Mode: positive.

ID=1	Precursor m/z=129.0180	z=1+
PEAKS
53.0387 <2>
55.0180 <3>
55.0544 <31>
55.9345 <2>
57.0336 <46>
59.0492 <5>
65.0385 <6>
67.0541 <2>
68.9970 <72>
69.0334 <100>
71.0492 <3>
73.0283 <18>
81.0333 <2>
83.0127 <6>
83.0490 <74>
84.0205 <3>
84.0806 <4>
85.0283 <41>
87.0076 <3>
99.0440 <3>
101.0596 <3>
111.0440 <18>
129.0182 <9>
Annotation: Composition C5H5O4+; not identified further. May be an in-source fragment. Confidence 1.00. RT = 0.6 min CE 60.

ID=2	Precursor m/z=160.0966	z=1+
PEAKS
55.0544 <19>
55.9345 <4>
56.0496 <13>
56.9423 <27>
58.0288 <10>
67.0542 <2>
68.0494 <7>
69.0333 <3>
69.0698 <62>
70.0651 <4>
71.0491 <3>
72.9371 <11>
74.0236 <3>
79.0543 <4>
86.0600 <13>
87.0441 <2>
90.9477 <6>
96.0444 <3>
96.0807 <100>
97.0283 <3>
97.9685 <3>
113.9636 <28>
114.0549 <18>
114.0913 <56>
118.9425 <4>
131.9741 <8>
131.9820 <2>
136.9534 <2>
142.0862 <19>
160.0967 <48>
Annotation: Likely formula C7H13NO3 ([M+H]+, ion C7H14NO3+). Likely class: Carboxylic acids and derivatives. Confidence 0.92. RT = 0.6 min CE 60.
Chance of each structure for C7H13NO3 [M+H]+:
5-hydroxy-6-methylpiperidine-2-carboxylic acid, CC1NC(C(=O)O)CCC1O: 0.06
3-hydroxy-6-methylpiperidine-2-carboxylic acid, CC1CCC(O)C(C(=O)O)N1: 0.04
7-hydroxyazepane-2-carboxylic acid, O=C(O)C1CCCCC(O)N1: 0.03
other: 0.87

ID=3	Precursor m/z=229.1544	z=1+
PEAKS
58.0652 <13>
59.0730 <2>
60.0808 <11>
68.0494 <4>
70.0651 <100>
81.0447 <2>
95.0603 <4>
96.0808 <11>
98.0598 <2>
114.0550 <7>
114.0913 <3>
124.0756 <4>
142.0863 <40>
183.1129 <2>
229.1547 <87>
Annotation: Composition C11H21N2O3+; not identified further. Likely class: Carboxylic acids and derivatives. Confidence 0.99. RT = 0.6 min CE 60.
Chance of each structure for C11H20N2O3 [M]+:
Tmap, CC(C(=O)N1CCCC1C(=O)[O-])[N+](C)(C)C: 0.30
other: 0.70

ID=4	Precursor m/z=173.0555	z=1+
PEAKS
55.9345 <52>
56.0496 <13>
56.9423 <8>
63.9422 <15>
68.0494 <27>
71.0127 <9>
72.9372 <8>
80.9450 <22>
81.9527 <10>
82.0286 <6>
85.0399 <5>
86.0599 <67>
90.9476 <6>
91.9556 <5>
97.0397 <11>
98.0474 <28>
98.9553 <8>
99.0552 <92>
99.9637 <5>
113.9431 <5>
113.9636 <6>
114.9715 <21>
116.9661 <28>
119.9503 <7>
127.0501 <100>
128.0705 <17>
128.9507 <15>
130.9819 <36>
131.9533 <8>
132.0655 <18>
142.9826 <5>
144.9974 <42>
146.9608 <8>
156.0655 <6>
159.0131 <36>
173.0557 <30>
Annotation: Composition C6H9N2O4+; not identified further. Likely class: Carboxylic acids and derivatives. Confidence 0.92. RT = 0.7 min CE 60.
Chance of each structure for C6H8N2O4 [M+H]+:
2-amino-3-(5-oxo-4,5-dihydro-1,2-oxazol-4-yl)propanoic acid, NC(CC1C=NOC1=O)C(=O)O: 0.15
O=C(O)C1NCC2ONC(=O)C21: 0.08
2-amino-3-(3-oxo-1,2-oxazol-4-yl)propanoic acid, NC(Cc1co[nH]c1=O)C(=O)O: 0.05
other: 0.72

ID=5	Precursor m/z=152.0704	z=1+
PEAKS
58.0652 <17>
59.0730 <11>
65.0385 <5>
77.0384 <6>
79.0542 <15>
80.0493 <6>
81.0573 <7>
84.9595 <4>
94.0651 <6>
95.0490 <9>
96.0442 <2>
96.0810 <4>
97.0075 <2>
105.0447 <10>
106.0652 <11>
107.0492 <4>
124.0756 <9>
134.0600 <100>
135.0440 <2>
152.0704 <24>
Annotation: Composition C8H10NO2+; not identified further. Confidence 1.00. RT = 0.7 min CE 60.

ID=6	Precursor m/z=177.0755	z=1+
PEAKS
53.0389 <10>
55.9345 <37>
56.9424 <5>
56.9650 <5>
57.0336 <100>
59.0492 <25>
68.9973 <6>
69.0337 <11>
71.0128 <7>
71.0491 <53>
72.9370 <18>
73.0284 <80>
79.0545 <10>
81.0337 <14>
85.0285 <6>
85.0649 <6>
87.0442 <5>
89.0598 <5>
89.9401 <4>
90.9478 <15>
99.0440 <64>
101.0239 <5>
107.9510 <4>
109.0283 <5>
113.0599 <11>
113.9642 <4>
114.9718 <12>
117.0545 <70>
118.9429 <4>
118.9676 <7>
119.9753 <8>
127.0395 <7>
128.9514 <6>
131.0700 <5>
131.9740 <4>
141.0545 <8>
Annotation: Likely formula C7H12O5 ([M+H]+, ion C7H13O5+). Confidence 0.95. RT = 0.7 min CE 60.

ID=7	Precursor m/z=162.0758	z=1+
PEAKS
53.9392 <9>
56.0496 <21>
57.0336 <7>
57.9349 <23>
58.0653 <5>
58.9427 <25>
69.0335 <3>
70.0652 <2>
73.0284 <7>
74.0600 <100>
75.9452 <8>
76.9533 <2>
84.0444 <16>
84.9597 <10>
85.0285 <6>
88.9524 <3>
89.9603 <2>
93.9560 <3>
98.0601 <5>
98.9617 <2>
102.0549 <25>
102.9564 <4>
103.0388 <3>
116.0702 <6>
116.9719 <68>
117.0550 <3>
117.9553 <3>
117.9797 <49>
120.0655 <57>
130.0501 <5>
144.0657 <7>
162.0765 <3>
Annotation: Likely formula C6H11NO4 ([M+H]+, ion C6H12NO4+). Likely class: Carboxylic acids and derivatives. Confidence 0.99. RT = 0.8 min CE 60.
Chance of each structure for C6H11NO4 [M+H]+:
N-acetyl-threonine, CC(=O)NC(C(=O)O)C(C)O: 0.21
other: 0.79

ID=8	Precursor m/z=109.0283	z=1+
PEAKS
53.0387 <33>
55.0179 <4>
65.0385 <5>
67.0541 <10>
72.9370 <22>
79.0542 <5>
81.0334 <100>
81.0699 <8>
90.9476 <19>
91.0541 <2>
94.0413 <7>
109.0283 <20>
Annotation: Composition C6H5O2+; not identified further. Confidence 1.00. RT = 0.8 min CE 60.
Chance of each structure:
5-Hydroxymethyl-2-furancarboxaldehyde, O=Cc1ccc(CO)o1 as [M+H-H2O]+: 0.09
pyrylium-3-carbaldehyde, O=Cc1ccc[o+]c1 as [M]+: 0.04
1,4-benzoquinone, O=C1C=CC(=O)C=C1 as [M+H]+: 0.04
4-oxohexa-2,5-dienoic acid, C=CC(=O)C=CC(=O)O as [M+H-H2O]+: 0.04
other: 0.79

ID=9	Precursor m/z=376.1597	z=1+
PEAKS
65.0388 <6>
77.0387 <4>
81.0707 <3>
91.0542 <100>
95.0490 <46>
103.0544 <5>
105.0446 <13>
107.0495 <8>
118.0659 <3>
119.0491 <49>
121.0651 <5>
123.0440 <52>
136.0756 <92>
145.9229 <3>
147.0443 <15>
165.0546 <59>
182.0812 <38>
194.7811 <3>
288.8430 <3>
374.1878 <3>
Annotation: Level 4: C16H26NO9+. RT = 0.8 min CE 60.

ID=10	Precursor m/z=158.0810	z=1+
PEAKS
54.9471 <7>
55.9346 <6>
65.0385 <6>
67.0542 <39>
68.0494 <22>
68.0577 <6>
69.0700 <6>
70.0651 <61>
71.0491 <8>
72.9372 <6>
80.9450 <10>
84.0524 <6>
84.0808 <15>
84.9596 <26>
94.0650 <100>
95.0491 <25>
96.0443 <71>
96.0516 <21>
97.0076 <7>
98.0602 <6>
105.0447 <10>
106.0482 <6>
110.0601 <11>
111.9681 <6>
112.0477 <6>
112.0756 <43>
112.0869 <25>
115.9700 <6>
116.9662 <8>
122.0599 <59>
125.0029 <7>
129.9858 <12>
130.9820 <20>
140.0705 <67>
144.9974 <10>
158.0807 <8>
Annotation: Likely formula C7H11NO3 ([M+H]+, ion C7H12NO3+). Confidence 0.78. RT = 0.8 min CE 60.

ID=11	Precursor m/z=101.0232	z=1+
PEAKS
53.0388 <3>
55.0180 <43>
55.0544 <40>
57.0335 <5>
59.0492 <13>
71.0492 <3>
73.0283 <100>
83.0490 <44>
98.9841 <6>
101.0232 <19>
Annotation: Composition C4H5O3+; not identified further. Confidence 1.00. RT = 0.8 min CE 60.
Chance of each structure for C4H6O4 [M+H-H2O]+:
Succinic acid, O=C(O)CCC(=O)O: 0.30
Methylmalonic acid, CC(C(=O)O)C(=O)O: 0.06
other: 0.64

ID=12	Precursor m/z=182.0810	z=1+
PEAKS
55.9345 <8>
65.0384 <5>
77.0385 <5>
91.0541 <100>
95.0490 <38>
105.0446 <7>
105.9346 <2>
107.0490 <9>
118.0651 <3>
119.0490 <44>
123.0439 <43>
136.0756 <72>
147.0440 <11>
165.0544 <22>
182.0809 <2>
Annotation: Level 2: Tyrosine | C9H11NO3 | [M+H]+ | NC(Cc1ccc(O)cc1)C(=O)O. (Organic acids and derivatives / Carboxylic acids and derivatives) Possibly an in-source product of scan 9. RT = 0.8 min CE 60.

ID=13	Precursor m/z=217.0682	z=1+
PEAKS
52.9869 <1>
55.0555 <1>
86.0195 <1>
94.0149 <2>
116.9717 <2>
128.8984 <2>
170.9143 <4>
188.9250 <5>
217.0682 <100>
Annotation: Unknown. RT = 0.8 min CE 60.

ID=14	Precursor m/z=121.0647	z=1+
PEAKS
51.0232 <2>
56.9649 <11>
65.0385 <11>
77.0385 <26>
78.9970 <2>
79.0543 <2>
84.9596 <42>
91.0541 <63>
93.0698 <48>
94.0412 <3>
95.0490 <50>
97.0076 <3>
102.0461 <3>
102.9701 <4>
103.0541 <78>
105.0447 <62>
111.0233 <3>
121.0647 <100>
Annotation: Composition C8H9O+; not identified further. Confidence 1.00. RT = 0.8 min CE 60.

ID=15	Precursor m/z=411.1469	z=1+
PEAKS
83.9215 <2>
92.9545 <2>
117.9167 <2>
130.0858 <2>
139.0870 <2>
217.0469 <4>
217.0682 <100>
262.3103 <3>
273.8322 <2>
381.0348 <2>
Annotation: Unknown. RT = 0.8 min CE 60.

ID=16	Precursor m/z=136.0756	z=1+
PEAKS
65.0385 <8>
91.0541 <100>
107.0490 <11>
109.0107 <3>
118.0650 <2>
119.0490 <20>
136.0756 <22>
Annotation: Composition C8H10NO+; not identified further. Likely class: Phenols. May be an in-source fragment. Confidence 1.00. RT = 0.8 min CE 60.

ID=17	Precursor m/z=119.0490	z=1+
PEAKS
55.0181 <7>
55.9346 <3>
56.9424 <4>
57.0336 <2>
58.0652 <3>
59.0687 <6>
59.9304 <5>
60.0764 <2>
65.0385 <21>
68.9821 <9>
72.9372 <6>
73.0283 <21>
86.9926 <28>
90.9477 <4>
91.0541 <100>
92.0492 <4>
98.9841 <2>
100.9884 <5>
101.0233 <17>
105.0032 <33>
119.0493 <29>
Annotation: Composition C8H7O+; not identified further. May be an in-source fragment. Confidence 0.97. RT = 0.9 min CE 60.

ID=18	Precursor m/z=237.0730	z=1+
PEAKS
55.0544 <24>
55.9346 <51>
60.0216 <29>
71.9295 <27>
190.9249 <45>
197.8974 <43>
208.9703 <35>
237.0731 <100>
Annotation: Unassigned. RT = 0.9 min CE 60.

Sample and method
Species: Quercus ilex
MS platform: Thermo Q Exactive Orbitrap
Sample: method: positive mode; treatment: combined stress (P. cinnamomi inoculation plus drought); time: day 12; material: leaf; chromatography: Reversed phase; ACQUITY UPLC BEH C18 (100 x 2.1mm,1.7um)
Project: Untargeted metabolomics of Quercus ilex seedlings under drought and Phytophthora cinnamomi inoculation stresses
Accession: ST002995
